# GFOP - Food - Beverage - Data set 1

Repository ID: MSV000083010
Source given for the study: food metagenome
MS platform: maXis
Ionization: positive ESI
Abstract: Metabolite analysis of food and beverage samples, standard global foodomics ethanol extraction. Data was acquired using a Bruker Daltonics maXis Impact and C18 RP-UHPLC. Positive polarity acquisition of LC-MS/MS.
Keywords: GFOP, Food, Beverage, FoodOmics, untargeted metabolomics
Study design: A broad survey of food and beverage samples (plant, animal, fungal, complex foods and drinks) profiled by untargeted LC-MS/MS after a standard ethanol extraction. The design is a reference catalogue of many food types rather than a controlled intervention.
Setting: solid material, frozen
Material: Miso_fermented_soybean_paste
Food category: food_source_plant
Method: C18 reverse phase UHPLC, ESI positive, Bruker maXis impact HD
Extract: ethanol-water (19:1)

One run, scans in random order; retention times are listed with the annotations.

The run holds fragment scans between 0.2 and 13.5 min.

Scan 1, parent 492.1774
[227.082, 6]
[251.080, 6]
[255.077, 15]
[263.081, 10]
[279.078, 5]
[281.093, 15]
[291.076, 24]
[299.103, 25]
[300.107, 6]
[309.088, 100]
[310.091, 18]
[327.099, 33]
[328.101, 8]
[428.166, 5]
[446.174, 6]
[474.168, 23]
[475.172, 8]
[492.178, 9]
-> C26H26N3O7+; most likely C26H25N3O7 as [M+H]+. No structure assigned. Likely class: Carboxylic acids and derivatives. (p = 0.97). RT 5.19 min.
Annotated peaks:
- 227.082 C13H11N2O2+
- 255.077 C14H11N2O3+
- 263.081 C16H11N2O2+
- 291.076 C17H11N2O3+
- 309.088 C17H13N2O4+
- 492.178 C26H26N3O7+ (precursor)

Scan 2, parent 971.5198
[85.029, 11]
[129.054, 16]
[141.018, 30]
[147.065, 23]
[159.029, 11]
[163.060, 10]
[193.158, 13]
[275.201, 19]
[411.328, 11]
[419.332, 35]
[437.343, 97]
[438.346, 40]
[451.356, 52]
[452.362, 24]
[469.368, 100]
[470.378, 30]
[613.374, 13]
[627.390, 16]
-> C49H79O19+; most likely C49H78O19 as [M+H]+. No structure assigned. (p = 0.95). RT 6.19 min.
Annotated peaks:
- 85.029 C4H5O2+
- 129.054 C6H9O3+
- 141.018 C6H5O4+
- 147.065 C6H11O4+
- 159.029 C6H7O5+
- 163.060 C6H11O5+
- 193.158 C13H21O+
- 275.201 C18H27O2+
- 451.356 C31H47O2+
- 469.368 C31H49O3+
- 613.374 C36H53O8+
- 627.390 C37H55O8+

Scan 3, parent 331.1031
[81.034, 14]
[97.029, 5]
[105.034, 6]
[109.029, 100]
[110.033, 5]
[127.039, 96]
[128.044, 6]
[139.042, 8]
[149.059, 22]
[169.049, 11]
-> Ion formula C14H19O9+; adduct and structure open. Likely class: Carboxylic acids and derivatives. (p = 1.00). RT 5.40 min.
Candidates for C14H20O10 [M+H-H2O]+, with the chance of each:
- CC(=O)OCC1OC(O)C(OC(C)=O)C(OC(C)=O)C1OC(C)=O, p=0.18
- none of these, p=0.82
Annotated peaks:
- 81.034 C5H5O+
- 97.029 C5H5O2+
- 105.034 C7H5O+
- 109.029 C6H5O2+
- 127.039 C6H7O3+
- 149.059 C9H9O2+
- 169.049 C8H9O4+

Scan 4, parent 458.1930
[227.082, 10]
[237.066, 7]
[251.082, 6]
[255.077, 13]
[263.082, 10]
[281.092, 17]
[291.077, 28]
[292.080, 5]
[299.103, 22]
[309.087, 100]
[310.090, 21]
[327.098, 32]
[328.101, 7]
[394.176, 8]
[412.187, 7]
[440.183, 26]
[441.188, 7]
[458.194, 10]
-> C23H28N3O7+; most likely C23H27N3O7 as [M+H]+. No structure assigned. (p = 0.93). RT 5.21 min.
Annotated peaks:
- 227.082 C13H11N2O2+
- 237.066 C14H9N2O2+
- 251.082 C15H11N2O2+
- 255.077 C14H11N2O3+
- 281.092 C16H13N2O3+
- 299.103 C16H15N2O4+
- 309.087 C17H13N2O4+
- 394.176 C22H24N3O4+ (loss of CH2O2 + H2O)
- 412.187 C22H26N3O5+ (loss of CH2O2)
- 458.194 C23H28N3O7+ (precursor)

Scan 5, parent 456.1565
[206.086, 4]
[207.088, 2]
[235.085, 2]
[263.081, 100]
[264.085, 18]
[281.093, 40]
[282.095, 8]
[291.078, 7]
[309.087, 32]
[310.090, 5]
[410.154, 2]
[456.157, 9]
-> C26H22N3O5+; most likely C26H21N3O5 as [M+H]+. No structure assigned. (p = 0.92). RT 5.87 min.
Candidates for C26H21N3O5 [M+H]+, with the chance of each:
- O=C(NC(Cc1ccccc1)C(=O)O)c1cc2c([nH]c3ccccc32)c(-c2ccc(CO)o2)n1 (in silico), p=0.21
- none of these, p=0.79
Annotated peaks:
- 263.081 C16H11N2O2+
- 309.087 C17H13N2O4+
- 456.157 C26H22N3O5+ (precursor)

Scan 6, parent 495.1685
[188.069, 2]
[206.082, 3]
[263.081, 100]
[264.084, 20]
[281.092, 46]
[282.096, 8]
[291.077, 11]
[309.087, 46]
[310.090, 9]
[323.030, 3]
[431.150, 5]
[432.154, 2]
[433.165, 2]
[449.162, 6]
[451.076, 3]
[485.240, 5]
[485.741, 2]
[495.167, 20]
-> C28H23N4O5+; most likely C28H22N4O5 as [M+H]+. No structure assigned. (p = 0.98). RT 5.75 min.
Candidates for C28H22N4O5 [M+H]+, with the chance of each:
- O=C(NC(Cc1c[nH]c2ccccc12)C(=O)O)c1cc2c([nH]c3ccccc32)c(-c2ccc(CO)o2)n1 (in silico), p=0.19
- none of these, p=0.81
Annotated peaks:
- 263.081 C16H11N2O2+
- 281.092 C16H13N2O3+
- 291.077 C17H11N2O3+
- 309.087 C17H13N2O4+
- 431.150 C27H19N4O2+ (loss of CH2O2 + H2O)
- 495.167 C28H23N4O5+ (precursor)

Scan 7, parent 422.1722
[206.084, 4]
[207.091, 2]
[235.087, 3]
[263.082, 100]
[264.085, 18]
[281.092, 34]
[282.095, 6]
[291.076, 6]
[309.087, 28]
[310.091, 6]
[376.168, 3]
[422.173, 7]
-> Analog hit: a known compound | CC(C)CC(NC(=O)c1cc(-c2ccccn2)nc2ccccc12)C(=O)O | [M+H]+ | delta +58.0055 | +C2H2O2. Ion C23H24N3O5+, neutral C23H23N3O5. The formula is firmer than the structure. RT 5.94 min.
Annotated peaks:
- 207.091 C14H11N2+
- 235.087 C15H11N2O+
- 263.082 C16H11N2O2+
- 281.092 C16H13N2O3+
- 291.076 C17H11N2O3+
- 309.087 C17H13N2O4+
- 422.173 C23H24N3O5+ (precursor)

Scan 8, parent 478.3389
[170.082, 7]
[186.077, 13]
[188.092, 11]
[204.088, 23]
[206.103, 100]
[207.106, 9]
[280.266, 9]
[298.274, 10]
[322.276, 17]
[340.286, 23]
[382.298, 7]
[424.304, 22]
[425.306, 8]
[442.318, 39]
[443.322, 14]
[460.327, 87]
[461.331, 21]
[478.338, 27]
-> C24H48NO8+; most likely C24H47NO8 as [M+H]+. No structure assigned. (p = 0.95). RT 6.05 min.
Annotated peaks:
- 188.092 C8H14NO4+
- 206.103 C8H16NO5+
- 298.274 C18H36NO2+
- 460.327 C24H46NO7+ (loss of H2O)
- 478.338 C24H48NO8+ (precursor)

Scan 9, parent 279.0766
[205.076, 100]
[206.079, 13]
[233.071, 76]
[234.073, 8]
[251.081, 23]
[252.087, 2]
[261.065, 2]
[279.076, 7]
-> C16H11N2O3+; most likely C16H10N2O3 as [M+H]+. No structure assigned. (p = 0.99). RT 5.16 min.
Candidates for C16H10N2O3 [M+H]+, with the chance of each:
- 1-(furan-3-yl)-9H-pyrido[3,4-b]indole-3-carboxylic acid, O=C(O)c1cc2c([nH]c3ccccc32)c(-c2ccoc2)n1, p=0.17
- Dehydroxymethylflazine, O=C(O)c1cc2c([nH]c3ccccc32)c(-c2ccco2)n1, p=0.15
- none of these, p=0.68
Annotated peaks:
- 205.076 C14H9N2+ (loss of C2H2O3)
- 233.071 C15H9N2O+ (loss of CH2O2)
- 251.081 C15H11N2O2+ (loss of CO)
- 279.076 C16H11N2O3+ (precursor)

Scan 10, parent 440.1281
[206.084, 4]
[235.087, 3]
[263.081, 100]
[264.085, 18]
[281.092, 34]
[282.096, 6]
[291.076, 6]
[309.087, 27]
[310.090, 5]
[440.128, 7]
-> C22H22N3O5S+; most likely C22H21N3O5S as [M+H]+. No structure assigned. (p = 0.99). RT 5.56 min.
Candidates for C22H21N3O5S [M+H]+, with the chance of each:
- CSCCC(NC(=O)c1cc2c([nH]c3ccccc32)c(-c2ccc(CO)o2)n1)C(=O)O (in silico), p=0.22
- none of these, p=0.78
Annotated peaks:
- 263.081 C16H11N2O2+
- 281.092 C16H13N2O3+
- 291.076 C17H11N2O3+
- 309.087 C17H13N2O4+
- 440.128 C22H22N3O5S+ (precursor)

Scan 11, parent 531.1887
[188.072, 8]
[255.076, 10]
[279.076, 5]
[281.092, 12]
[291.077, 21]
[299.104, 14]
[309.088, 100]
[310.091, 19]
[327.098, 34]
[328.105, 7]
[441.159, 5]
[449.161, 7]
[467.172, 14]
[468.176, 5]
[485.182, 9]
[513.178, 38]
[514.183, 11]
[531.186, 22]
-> C28H27N4O7+; most likely C28H26N4O7 as [M+H]+. No structure assigned. (p = 0.99). RT 5.22 min.
Annotated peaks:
- 255.076 C14H11N2O3+
- 279.076 C16H11N2O3+
- 281.092 C16H13N2O3+
- 299.104 C19H13N3O+•
- 309.088 C17H13N2O4+
- 449.161 C27H21N4O3+ (loss of CH6O4)
- 467.172 C27H23N4O4+ (loss of CH2O2 + H2O)
- 485.182 C27H25N4O5+ (loss of CH2O2)
- 531.186 C28H27N4O7+ (precursor)

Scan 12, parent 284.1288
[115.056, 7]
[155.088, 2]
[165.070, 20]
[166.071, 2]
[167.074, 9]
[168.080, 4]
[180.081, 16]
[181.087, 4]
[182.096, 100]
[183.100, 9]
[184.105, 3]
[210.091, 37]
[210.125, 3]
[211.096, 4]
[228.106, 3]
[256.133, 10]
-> C17H18NO3+; most likely C17H17NO3 as [M+H]+. No structure assigned. (p = 0.97). RT 5.30 min.
Annotated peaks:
- 165.070 C13H9+
- 180.081 C13H10N+
- 182.096 C13H12N+
- 210.091 C14H12NO+ (loss of C3H6O2)
- 256.133 C16H18NO2+ (loss of CO)

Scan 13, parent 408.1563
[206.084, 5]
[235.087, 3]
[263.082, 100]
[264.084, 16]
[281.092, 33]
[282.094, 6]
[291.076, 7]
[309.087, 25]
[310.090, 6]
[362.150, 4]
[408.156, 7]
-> C22H22N3O5+; most likely C22H21N3O5 as [M+H]+. No structure assigned. (p = 0.94). RT 5.64 min.
Candidates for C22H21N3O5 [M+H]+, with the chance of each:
- CC(C)C(NC(=O)c1cc2c([nH]c3ccccc32)c(-c2ccc(CO)o2)n1)C(=O)O (in silico), p=0.23
- none of these, p=0.77
Annotated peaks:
- 263.082 C16H11N2O2+
- 281.092 C16H13N2O3+
- 291.076 C17H11N2O3+
- 309.087 C17H13N2O4+ (loss of C5H9NO)
- 362.150 C21H20N3O3+ (loss of CH2O2)
- 408.156 C22H22N3O5+ (precursor)
